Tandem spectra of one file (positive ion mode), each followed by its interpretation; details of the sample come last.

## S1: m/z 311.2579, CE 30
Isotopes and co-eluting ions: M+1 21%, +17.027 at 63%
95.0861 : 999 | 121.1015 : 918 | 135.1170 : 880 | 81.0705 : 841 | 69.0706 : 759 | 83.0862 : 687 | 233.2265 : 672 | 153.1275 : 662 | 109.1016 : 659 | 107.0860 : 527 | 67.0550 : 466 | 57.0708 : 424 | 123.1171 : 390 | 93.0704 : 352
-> Composition C19H35O3+; not identified further. (p = 1.00). tR 308 s.
Annotated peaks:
57.0708: C4H9+
67.0550: C5H7+
69.0706: C5H9+
81.0705: C6H9+
83.0862: C6H11+
93.0704: C7H9+
95.0861: C7H11+
107.0860: C8H11+
109.1016: C8H13+
121.1015: C9H13+
123.1171: C9H15+
135.1170: C10H15+
153.1275: C10H17O+
233.2265: C17H29+

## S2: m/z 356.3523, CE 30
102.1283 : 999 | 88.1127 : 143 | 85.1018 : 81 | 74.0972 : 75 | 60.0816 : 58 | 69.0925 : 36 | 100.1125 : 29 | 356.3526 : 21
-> Composition C22H46NO2+; not identified further. (p = 1.00). tR 313 s.
Annotated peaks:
85.1018: C6H13+
356.3526: C22H46NO2+ (precursor)

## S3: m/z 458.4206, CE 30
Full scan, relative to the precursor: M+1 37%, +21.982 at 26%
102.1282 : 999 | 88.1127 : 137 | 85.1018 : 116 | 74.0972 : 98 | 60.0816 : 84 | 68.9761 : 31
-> Ion formula probably C27H56NO4+. (p = 0.63). tR 313 s.
Annotated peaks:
85.1018: C6H13+

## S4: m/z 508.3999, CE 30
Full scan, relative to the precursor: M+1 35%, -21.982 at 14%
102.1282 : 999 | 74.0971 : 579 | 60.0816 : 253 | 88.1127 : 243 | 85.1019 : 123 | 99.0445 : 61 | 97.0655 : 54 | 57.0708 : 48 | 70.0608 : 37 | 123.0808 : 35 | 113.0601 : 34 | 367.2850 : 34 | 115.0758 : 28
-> Formula only (level 4): ion C30H54NO5+; adduct uncertain. tR 313 s.
Annotated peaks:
57.0708: C4H9+
60.0816: C3H10N+
74.0971: C4H12N+
85.1019: C6H13+
88.1127: C5H14N+
97.0655: C6H9O+
99.0445: C5H7O2+
102.1282: C6H16N+

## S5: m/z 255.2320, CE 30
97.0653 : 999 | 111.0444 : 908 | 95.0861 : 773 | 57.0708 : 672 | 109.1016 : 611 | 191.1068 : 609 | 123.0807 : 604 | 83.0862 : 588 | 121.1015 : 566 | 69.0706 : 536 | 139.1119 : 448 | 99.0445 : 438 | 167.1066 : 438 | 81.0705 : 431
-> Composition C16H31O2+; not identified further. Class: Fatty Acyls. (p = 1.00). tR 313 s.
Annotated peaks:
57.0708: C4H9+
69.0706: C5H9+
81.0705: C6H9+
83.0862: C6H11+
95.0861: C7H11+
97.0653: C6H9O+
99.0445: C5H7O2+
109.1016: C8H13+
121.1015: C9H13+
123.0807: C8H11O+
139.1119: C9H15O+

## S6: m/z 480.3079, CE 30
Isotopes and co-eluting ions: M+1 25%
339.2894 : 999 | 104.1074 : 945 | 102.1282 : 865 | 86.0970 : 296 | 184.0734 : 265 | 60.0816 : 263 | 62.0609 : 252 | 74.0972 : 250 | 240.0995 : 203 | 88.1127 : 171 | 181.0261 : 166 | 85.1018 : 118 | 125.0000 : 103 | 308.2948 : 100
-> Composition C23H47NO7P+; not identified further. (p = 0.98). tR 315 s.
Annotated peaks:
60.0816: C3H10N+
62.0609: C2H8NO+
74.0972: C4H12N+
85.1018: C6H13+
86.0970: C5H12N+
88.1127: C5H14N+
102.1282: C6H16N+
104.1074: C5H14NO+
125.0000: C2H6O4P+
181.0261: C5H10O5P+
184.0734: C5H15NO4P+
240.0995: C8H19NO5P+
308.2948: C20H38NO+
339.2894: C21H39O3+

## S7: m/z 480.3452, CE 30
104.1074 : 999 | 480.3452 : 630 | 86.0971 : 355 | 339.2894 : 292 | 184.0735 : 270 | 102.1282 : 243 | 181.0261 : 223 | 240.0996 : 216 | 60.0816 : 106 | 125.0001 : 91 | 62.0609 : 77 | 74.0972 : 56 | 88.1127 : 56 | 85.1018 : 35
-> C24H51NO6P+; most likely C24H50NO6P as [M+H]+. No structure assigned. Class: Glycerophospholipids. (p = 0.90). tR 318 s.
Annotated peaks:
60.0816: C3H10N+
62.0609: C2H8NO+
74.0972: C4H12N+
86.0971: C5H12N+
88.1127: C5H14N+
102.1282: C6H16N+
104.1074: C5H14NO+
125.0001: C2H6O4P+
181.0261: C5H10O5P+
184.0735: C5H15NO4P+
240.0996: C8H19NO5P+
339.2894: C21H39O3+
480.3452: C24H51NO6P+ (precursor)

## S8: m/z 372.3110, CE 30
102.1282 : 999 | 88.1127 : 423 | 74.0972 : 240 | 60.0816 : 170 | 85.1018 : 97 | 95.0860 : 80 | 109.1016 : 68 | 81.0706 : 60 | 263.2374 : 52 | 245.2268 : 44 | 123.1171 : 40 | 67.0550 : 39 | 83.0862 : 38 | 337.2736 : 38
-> Composition C21H42NO4+; not identified further. (p = 0.97). tR 320 s.
Annotated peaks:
81.0706: C6H9+
85.1018: C6H13+
95.0860: C7H11+
109.1016: C8H13+
245.2268: C18H29+
263.2374: C18H31O+

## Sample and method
Species: Homo sapiens
MS platform: Thermo Q Exactive Orbitrap
Preparation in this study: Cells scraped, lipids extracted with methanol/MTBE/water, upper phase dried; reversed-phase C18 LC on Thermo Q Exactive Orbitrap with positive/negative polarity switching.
Material: pancreatic cancer cells
Extract: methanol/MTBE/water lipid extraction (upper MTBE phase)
Strain: MiaPaCa-2
Sample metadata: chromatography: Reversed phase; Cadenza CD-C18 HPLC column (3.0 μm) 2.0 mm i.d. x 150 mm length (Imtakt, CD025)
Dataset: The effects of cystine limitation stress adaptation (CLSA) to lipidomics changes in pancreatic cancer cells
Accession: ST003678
